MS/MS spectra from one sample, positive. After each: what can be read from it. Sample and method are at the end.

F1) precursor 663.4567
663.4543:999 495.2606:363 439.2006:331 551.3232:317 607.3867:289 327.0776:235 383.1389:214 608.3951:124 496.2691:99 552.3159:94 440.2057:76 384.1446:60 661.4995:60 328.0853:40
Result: Composition C42H64O4P+; not identified further. Confidence 0.95. Retention time: 9.0 min.

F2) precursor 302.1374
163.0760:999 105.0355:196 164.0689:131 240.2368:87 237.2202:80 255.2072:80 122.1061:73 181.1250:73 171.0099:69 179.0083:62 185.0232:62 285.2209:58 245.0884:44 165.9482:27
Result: Composition C17H20NO4+; not identified further. Confidence 0.91. Retention time: 5.9 min.
Chance of each structure for C17H16O4 [M+NH4]+: CC(COC(=O)c1ccccc1)OC(=O)c1ccccc1: 39%; 3-benzoyloxypropyl benzoate, O=C(OCCCOC(=O)c1ccccc1)c1ccccc1: 3%; none of these: 58%

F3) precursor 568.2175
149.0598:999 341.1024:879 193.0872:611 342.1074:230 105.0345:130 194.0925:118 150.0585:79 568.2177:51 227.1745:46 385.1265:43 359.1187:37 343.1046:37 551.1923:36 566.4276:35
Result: Main product ions: 341.1024 C19H17O6+, 193.0872 C11H13O3+, 149.0598 C9H9O2+, 105.0345 C7H5O+. C30H34NO10+; most likely C30H30O10 as [M+NH4]+. No structure assigned. Confidence 0.97. Retention time: 6.0 min.
Chance of each structure for C30H30O10 [M+NH4]+: O=C(OCCOCCOC(=O)c1ccccc1C(=O)OCCOCCOC(=O)c1ccccc1)c1ccccc1 (in silico): 15%; O=C(OCCOCCOC(=O)c1ccc(C(=O)OCCOCCOC(=O)c2ccccc2)cc1)c1ccccc1 (in silico): 6%; none of these: 79%

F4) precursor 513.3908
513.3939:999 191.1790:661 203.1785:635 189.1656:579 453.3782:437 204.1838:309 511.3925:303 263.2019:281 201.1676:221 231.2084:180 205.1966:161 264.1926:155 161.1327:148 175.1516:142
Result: Composition C33H53O4+; not identified further. Likely class: Prenol lipids. Confidence 1.00. Retention time: 8.1 min.

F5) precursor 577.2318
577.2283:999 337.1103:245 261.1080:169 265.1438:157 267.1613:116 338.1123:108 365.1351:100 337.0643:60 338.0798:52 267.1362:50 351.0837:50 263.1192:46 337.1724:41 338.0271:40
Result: C32H34FN2O7+ fits the precursor and fragments; [M+H]+ of C32H33FN2O7. Structure not assigned. Retention time: 3.0 min.

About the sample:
Species: Homo sapiens
Mass spectrometer: maXis
Treatment: decomposition of donor body outdoors
Method: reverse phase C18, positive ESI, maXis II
Material: skin swab
Extract: 80% methanol
Clinical group: deceased
Project: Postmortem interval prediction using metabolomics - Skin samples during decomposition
